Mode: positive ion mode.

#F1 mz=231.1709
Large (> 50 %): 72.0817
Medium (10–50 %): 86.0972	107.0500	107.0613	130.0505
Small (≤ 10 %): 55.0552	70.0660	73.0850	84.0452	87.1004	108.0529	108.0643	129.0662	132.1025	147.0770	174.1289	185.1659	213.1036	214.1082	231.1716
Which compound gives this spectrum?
C11H23N2O3+; most likely C11H22N2O3 as [M+H]+. No structure assigned. Class: Carboxylic acids and derivatives. It comes off at 133 s.
Annotated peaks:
72.0817 = C4H10N+
84.0452 = C4H6NO+
86.0972 = C5H12N+
107.0500 = C7H7O+
107.0613 = C6H7N2+
130.0505 = C5H8NO3+
132.1025 = C6H14NO2+
147.0770 = C5H11N2O3+
231.1716 = C11H23N2O3+ (precursor)

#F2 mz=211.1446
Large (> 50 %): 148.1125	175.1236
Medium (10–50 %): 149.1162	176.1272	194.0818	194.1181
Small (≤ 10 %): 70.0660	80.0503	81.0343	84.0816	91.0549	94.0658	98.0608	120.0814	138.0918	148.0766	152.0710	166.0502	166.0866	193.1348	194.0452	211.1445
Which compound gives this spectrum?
The ion is C11H19N2O2+. It comes off at 125 s.
Annotated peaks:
70.0660 = C4H8N+
80.0503 = C5H6N+
81.0343 = C5H5O+
84.0816 = C5H10N+
91.0549 = C7H7+
94.0658 = C6H8N+
98.0608 = C5H8NO+
120.0814 = C8H10N+
148.0766 = C9H10NO+
148.1125 = C10H14N+
166.0866 = C9H12NO2+
175.1236 = C11H15N2+
194.1181 = C11H16NO2+
211.1445 = C11H19N2O2+ (precursor)

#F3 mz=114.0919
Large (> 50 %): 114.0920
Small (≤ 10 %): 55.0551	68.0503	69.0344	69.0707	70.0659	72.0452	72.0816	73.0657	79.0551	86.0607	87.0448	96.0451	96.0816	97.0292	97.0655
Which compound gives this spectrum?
The ion is C6H12NO+. It comes off at 135 s.
Annotated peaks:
55.0551 = C4H7+
68.0503 = C4H6N+
69.0344 = C4H5O+
69.0707 = C5H9+
70.0659 = C4H8N+
72.0452 = C3H6NO+
72.0816 = C4H10N+
73.0657 = C4H9O+
79.0551 = C6H7+
86.0607 = C4H8NO+
96.0816 = C6H10N+
97.0655 = C6H9O+
114.0920 = C6H12NO+ (precursor)

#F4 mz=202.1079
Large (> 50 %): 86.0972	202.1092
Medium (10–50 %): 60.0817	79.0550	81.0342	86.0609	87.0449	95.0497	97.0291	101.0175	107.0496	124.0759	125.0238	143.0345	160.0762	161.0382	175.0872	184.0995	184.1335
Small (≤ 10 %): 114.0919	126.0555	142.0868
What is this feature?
The ion is C9H16NO4+. It comes off at 147 s.
Annotated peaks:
60.0817 = C3H10N+
79.0550 = C6H7+
81.0342 = C5H5O+
86.0609 = C4H8NO+
86.0972 = C5H12N+
87.0449 = C4H7O2+
95.0497 = C6H7O+
97.0291 = C5H5O2+
107.0496 = C7H7O+
114.0919 = C6H12NO+
124.0759 = C7H10NO+
125.0238 = C6H5O3+
126.0555 = C6H8NO2+
142.0868 = C7H12NO2+
143.0345 = C6H7O4+
202.1092 = C9H16NO4+ (precursor)

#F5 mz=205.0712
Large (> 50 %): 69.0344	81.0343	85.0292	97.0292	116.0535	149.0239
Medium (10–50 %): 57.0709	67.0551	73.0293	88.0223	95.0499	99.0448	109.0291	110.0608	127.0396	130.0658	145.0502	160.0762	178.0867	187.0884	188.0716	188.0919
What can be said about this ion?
The ion is C8H13O6+. It comes off at 133 s.
Annotated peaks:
57.0709 = C4H9+
67.0551 = C5H7+
69.0344 = C4H5O+
73.0293 = C3H5O2+
81.0343 = C5H5O+
85.0292 = C4H5O2+
95.0499 = C6H7O+
97.0292 = C5H5O2+
99.0448 = C5H7O2+
109.0291 = C6H5O2+
127.0396 = C6H7O3+
145.0502 = C6H9O4+

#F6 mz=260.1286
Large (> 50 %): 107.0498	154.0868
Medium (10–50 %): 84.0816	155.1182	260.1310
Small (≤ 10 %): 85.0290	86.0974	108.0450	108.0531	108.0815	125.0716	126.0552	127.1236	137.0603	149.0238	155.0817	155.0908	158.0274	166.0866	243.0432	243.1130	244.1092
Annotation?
C15H18NO3+; most likely C15H17NO3 as [M+H]+. No structure assigned. It comes off at 135 s.
Annotated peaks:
84.0816 = C5H10N+
86.0974 = C5H12N+
107.0498 = C7H7O+
108.0450 = C6H6NO+
108.0815 = C7H10N+
137.0603 = C8H9O2+
154.0868 = C8H12NO2+
166.0866 = C9H12NO2+
260.1310 = C15H18NO3+ (precursor)

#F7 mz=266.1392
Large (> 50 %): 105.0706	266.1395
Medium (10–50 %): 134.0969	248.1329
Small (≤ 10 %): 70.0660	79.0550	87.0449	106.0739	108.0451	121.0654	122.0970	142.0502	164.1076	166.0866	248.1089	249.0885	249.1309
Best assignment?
The ion is C14H20NO4+. It comes off at 124 s.
Annotated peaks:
70.0660 = C4H8N+
105.0706 = C8H9+
108.0451 = C6H6NO+
122.0970 = C8H12N+
134.0969 = C9H12N+
266.1395 = C14H20NO4+ (precursor)

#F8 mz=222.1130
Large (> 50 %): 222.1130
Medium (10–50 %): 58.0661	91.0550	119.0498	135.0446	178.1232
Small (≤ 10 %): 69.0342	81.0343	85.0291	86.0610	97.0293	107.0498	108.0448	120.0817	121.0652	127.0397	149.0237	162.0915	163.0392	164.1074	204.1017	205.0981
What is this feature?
The ion is C12H16NO3+. It comes off at 127 s.
Annotated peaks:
58.0661 = C3H8N+
69.0342 = C4H5O+
81.0343 = C5H5O+
85.0291 = C4H5O2+
86.0610 = C4H8NO+
91.0550 = C7H7+
97.0293 = C5H5O2+
107.0498 = C7H7O+
108.0448 = C6H6NO+
119.0498 = C8H7O+
120.0817 = C8H10N+
121.0652 = C8H9O+
127.0397 = C6H7O3+
135.0446 = C8H7O2+
149.0237 = C8H5O3+
162.0915 = C10H12NO+
163.0392 = C9H7O3+
164.1074 = C10H14NO+
178.1232 = C11H16NO+
222.1130 = C12H16NO3+ (precursor)

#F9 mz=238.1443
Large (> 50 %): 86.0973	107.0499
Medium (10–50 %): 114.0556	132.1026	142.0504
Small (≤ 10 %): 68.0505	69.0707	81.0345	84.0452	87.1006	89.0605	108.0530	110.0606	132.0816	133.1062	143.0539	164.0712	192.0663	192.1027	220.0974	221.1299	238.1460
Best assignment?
C13H20NO3+; most likely C13H19NO3 as [M+H]+. No structure assigned. Class: Carboxylic acids and derivatives. It comes off at 142 s.
Annotated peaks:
84.0452 = C4H6NO+
86.0973 = C5H12N+
107.0499 = C7H7O+
114.0556 = C5H8NO2+
132.0816 = C9H10N+
132.1026 = C6H14NO2+
142.0504 = C6H8NO3+
164.0712 = C9H10NO2+
192.1027 = C11H14NO2+
238.1460 = C13H20NO3+ (precursor)

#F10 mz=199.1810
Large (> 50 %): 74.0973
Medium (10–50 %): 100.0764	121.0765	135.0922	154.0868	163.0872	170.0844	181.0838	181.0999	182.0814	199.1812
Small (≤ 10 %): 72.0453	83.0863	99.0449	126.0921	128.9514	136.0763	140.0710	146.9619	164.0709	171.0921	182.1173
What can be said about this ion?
C11H23N2O+; most likely C11H22N2O as [M+H]+. No structure assigned. Class: Organic carbonic acids and derivatives. It comes off at 133 s.
Annotated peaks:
72.0453 = C3H6NO+
74.0973 = C4H12N+
83.0863 = C6H11+
100.0764 = C5H10NO+
126.0921 = C7H12NO+
199.1812 = C11H23N2O+ (precursor)
Candidates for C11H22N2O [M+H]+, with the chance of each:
3-cyclohexyl-1,1-diethylurea, CCN(CC)C(=O)NC1CCCCC1 (0.16)
3-(cyclopentylmethyl)-1,1-diethylurea, CCN(CC)C(=O)NCC1CCCC1 (0.05)
something else (0.79)

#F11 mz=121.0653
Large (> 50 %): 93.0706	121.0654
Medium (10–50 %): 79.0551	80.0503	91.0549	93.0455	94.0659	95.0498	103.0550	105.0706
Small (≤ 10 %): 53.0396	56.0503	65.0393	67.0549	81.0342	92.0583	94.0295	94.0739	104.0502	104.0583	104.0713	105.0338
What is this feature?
The ion is C8H9O+. It comes off at 151 s.
Annotated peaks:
53.0396 = C4H5+
67.0549 = C5H7+
79.0551 = C6H7+
81.0342 = C5H5O+
91.0549 = C7H7+
93.0706 = C7H9+
95.0498 = C6H7O+
103.0550 = C8H7+
121.0654 = C8H9O+ (precursor)

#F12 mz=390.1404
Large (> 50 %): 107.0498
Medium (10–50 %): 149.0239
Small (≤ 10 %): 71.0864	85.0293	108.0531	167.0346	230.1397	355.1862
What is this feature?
C16H24NO10+; most likely C16H20O10 as [M+NH4]+. No structure assigned. It comes off at 125 s.
Annotated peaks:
107.0498 = C7H7O+
149.0239 = C8H5O3+
Candidates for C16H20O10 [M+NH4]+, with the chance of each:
O=C(O)CC(=O)OCC1OC(Oc2ccccc2CO)C(O)C(O)C1O (in silico) (0.14)
something else (0.86)

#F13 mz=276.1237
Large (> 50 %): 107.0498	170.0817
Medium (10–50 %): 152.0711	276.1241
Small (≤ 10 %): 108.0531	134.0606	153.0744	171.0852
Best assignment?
C15H18NO4+; most likely C15H17NO4 as [M+H]+. No structure assigned. It comes off at 139 s.
Annotated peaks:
107.0498 = C7H7O+
134.0606 = C8H8NO+
152.0711 = C8H10NO2+
170.0817 = C8H12NO3+
276.1241 = C15H18NO4+ (precursor)

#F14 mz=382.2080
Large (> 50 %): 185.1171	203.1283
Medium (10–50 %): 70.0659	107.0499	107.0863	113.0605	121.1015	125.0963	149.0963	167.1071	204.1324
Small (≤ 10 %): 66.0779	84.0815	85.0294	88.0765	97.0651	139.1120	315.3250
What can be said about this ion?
The ion is C16H32NO9+. It comes off at 136 s.
Annotated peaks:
85.0294 = C4H5O2+
97.0651 = C6H9O+
107.0499 = C7H7O+
107.0863 = C8H11+
113.0605 = C6H9O2+
121.1015 = C9H13+
125.0963 = C8H13O+
139.1120 = C9H15O+
149.0963 = C10H13O+
167.1071 = C10H15O2+
203.1283 = C10H19O4+

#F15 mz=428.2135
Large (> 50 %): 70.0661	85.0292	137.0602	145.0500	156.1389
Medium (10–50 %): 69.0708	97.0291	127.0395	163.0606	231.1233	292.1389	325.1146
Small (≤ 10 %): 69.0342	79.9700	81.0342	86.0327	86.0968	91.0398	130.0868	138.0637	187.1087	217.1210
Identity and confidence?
The ion is C17H34NO11+. It comes off at 141 s.
Annotated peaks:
69.0342 = C4H5O+
69.0708 = C5H9+
81.0342 = C5H5O+
85.0292 = C4H5O2+
91.0398 = C3H7O3+
97.0291 = C5H5O2+
127.0395 = C6H7O3+
137.0602 = C8H9O2+
145.0500 = C6H9O4+
156.1389 = C9H18NO+
163.0606 = C6H11O5+
231.1233 = C11H19O5+
325.1146 = C12H21O10+

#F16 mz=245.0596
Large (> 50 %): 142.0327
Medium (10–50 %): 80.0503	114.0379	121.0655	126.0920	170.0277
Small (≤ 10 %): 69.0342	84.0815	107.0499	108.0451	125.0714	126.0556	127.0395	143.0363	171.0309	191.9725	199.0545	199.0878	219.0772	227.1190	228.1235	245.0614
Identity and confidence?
C9H13N2O4S+; most likely C9H12N2O4S as [M+H]+. No structure assigned. It comes off at 141 s.
Annotated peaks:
80.0503 = C5H6N+
84.0815 = C5H10N+
108.0451 = C6H6NO+
114.0379 = C5H8NS+
121.0655 = C8H9O+
125.0714 = C6H9N2O+
126.0556 = C6H8NO2+
126.0920 = C7H12NO+
142.0327 = C6H8NOS+
170.0277 = C7H8NO2S+
199.0545 = C8H11N2O2S+
245.0614 = C9H13N2O4S+ (precursor)
Candidates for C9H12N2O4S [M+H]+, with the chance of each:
O=C(O)CNC(=O)C1CSC2CCC(=O)N21 (in silico) (0.10)
O=C(O)CNC(=O)C12CCC(=O)N1CCS2 (in silico) (0.05)
something else (0.85)

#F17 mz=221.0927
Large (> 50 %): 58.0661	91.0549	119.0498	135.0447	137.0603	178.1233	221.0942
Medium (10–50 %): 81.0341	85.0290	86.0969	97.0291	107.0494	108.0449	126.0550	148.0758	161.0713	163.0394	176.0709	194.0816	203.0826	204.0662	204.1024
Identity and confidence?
The ion is C11H13N2O3+. It comes off at 137 s.
Annotated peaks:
58.0661 = C3H8N+
81.0341 = C5H5O+
85.0290 = C4H5O2+
91.0549 = C7H7+
97.0291 = C5H5O2+
107.0494 = C7H7O+
108.0449 = C6H6NO+
119.0498 = C8H7O+
126.0550 = C6H8NO2+
135.0447 = C8H7O2+
137.0603 = C8H9O2+
148.0758 = C9H10NO+
161.0713 = C9H9N2O+
163.0394 = C9H7O3+
176.0709 = C10H10NO2+
194.0816 = C10H12NO3+
203.0826 = C11H11N2O2+
204.0662 = C11H10NO3+
221.0942 = C11H13N2O3+ (precursor)
Candidates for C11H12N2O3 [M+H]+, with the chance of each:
N#CCC(=O)NCCc1ccc(O)c(O)c1 (in silico) (0.11)
something else (0.89)

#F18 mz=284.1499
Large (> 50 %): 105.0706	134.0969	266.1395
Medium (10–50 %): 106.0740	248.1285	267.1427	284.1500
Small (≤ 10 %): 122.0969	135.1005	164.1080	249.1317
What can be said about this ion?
C14H22NO5+; most likely C14H21NO5 as [M+H]+. No structure assigned. It comes off at 146 s.
Annotated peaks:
105.0706 = C8H9+
134.0969 = C9H12N+
248.1285 = C14H18NO3+
266.1395 = C14H20NO4+
284.1500 = C14H22NO5+ (precursor)
Candidates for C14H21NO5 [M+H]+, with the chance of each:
3,4,5,6-tetrahydroxy-2-(2-phenylethylamino)hexanal, O=CC(NCCc1ccccc1)C(O)C(O)C(O)CO (0.11)
OCC1OC(O)(CNCCc2ccccc2)C(O)C1O (in silico) (0.05)
OC1COC(O)(CNCCc2ccccc2)C(O)C1O (in silico) (0.05)
OCC1(O)OC(CNCCc2ccccc2)C(O)C1O (0.03)
something else (0.76)

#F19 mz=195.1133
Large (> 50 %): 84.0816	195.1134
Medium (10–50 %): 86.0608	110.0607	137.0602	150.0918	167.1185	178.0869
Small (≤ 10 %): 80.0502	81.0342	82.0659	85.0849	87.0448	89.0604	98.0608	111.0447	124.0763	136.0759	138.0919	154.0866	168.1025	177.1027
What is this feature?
The ion is C10H15N2O2+. It comes off at 153 s.
Annotated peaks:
82.0659 = C5H8N+
84.0816 = C5H10N+
86.0608 = C4H8NO+
87.0448 = C4H7O2+
98.0608 = C5H8NO+
110.0607 = C6H8NO+
111.0447 = C6H7O2+
124.0763 = C7H10NO+
136.0759 = C8H10NO+
137.0602 = C8H9O2+
138.0919 = C8H12NO+
150.0918 = C9H12NO+
154.0866 = C8H12NO2+
167.1185 = C9H15N2O+
168.1025 = C9H14NO2+
177.1027 = C10H13N2O+
178.0869 = C10H12NO2+
195.1134 = C10H15N2O2+ (precursor)

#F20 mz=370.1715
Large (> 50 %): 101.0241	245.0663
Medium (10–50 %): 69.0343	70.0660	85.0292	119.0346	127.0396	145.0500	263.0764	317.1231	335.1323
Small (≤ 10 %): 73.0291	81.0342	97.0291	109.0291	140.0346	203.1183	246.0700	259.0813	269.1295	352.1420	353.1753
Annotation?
C14H28NO10+; most likely C14H24O10 as [M+NH4]+. No structure assigned. It comes off at 126 s.
Annotated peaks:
69.0343 = C4H5O+
73.0291 = C3H5O2+
81.0342 = C5H5O+
85.0292 = C4H5O2+
97.0291 = C5H5O2+
101.0241 = C4H5O3+
109.0291 = C6H5O2+
119.0346 = C4H7O4+
127.0396 = C6H7O3+
145.0500 = C6H9O4+

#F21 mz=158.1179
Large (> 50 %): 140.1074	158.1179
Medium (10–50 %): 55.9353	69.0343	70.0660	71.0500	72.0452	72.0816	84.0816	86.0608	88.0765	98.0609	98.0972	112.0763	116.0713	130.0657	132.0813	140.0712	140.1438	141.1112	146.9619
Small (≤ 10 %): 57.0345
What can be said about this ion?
The ion is C8H16NO2+. It comes off at 152 s.
Annotated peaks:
57.0345 = C3H5O+
69.0343 = C4H5O+
70.0660 = C4H8N+
71.0500 = C4H7O+
72.0452 = C3H6NO+
72.0816 = C4H10N+
84.0816 = C5H10N+
86.0608 = C4H8NO+
88.0765 = C4H10NO+
98.0609 = C5H8NO+
98.0972 = C6H12N+
112.0763 = C6H10NO+
116.0713 = C5H10NO2+
140.1074 = C8H14NO+
158.1179 = C8H16NO2+ (precursor)

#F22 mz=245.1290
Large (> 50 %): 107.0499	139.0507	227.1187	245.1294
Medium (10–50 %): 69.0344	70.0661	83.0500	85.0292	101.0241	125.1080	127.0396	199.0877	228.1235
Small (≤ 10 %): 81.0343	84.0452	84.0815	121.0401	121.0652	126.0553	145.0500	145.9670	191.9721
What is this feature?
The ion is C14H17N2O2+. It comes off at 133 s.
Annotated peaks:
69.0344 = C4H5O+
70.0661 = C4H8N+
81.0343 = C5H5O+
83.0500 = C5H7O+
84.0452 = C4H6NO+
84.0815 = C5H10N+
85.0292 = C4H5O2+
107.0499 = C7H7O+
121.0401 = C6H5N2O+
121.0652 = C8H9O+
125.1080 = C7H13N2+
126.0553 = C6H8NO2+
139.0507 = C6H7N2O2+
199.0877 = C12H11N2O+
227.1187 = C14H15N2O+
245.1294 = C14H17N2O2+ (precursor)

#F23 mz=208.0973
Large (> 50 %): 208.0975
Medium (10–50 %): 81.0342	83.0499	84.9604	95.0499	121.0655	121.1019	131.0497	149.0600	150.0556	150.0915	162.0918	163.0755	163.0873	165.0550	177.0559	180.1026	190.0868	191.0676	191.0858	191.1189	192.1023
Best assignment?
The ion is C11H14NO3+. It comes off at 130 s.
Annotated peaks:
81.0342 = C5H5O+
83.0499 = C5H7O+
95.0499 = C6H7O+
121.0655 = C8H9O+
121.1019 = C9H13+
131.0497 = C9H7O+
149.0600 = C9H9O2+
150.0556 = C8H8NO2+
150.0915 = C9H12NO+
162.0918 = C10H12NO+
163.0755 = C10H11O2+
165.0550 = C9H9O3+
177.0559 = C10H9O3+
180.1026 = C10H14NO2+
190.0868 = C11H12NO2+
208.0975 = C11H14NO3+ (precursor)
Candidates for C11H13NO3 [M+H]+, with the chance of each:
N-acetylphenylalanine, CC(=O)NC(Cc1ccccc1)C(=O)O (0.16)
something else (0.84)

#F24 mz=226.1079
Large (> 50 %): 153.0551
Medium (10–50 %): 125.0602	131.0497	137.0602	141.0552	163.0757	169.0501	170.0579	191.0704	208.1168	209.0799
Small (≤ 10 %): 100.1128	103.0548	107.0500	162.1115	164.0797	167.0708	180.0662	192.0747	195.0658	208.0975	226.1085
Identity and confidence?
The ion is C11H16NO4+. It comes off at 125 s.
Annotated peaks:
103.0548 = C8H7+
107.0500 = C7H7O+
125.0602 = C7H9O2+
131.0497 = C9H7O+
137.0602 = C8H9O2+
141.0552 = C7H9O3+
153.0551 = C8H9O3+
163.0757 = C10H11O2+
167.0708 = C9H11O3+
169.0501 = C8H9O4+
170.0579 = C8H10O4+•
180.0662 = C9H10NO3+
191.0704 = C11H11O3+
195.0658 = C10H11O4+
208.0975 = C11H14NO3+
226.1085 = C11H16NO4+ (precursor)

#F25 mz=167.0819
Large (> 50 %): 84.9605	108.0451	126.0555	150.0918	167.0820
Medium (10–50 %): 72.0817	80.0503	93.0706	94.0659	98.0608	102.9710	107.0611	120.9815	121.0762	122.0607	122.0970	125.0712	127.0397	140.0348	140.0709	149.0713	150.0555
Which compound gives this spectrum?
The ion is C8H11N2O2+. It comes off at 147 s.
Annotated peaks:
80.0503 = C5H6N+
93.0706 = C7H9+
94.0659 = C6H8N+
98.0608 = C5H8NO+
107.0611 = C6H7N2+
108.0451 = C6H6NO+
121.0762 = C7H9N2+
122.0607 = C7H8NO+
125.0712 = C6H9N2O+
126.0555 = C6H8NO2+
140.0709 = C7H10NO2+
149.0713 = C8H9N2O+
150.0555 = C8H8NO2+
167.0820 = C8H11N2O2+ (precursor)

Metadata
Organism: Cyrtopodium glutiniferum
MS platform: Q Exactive Plus
Study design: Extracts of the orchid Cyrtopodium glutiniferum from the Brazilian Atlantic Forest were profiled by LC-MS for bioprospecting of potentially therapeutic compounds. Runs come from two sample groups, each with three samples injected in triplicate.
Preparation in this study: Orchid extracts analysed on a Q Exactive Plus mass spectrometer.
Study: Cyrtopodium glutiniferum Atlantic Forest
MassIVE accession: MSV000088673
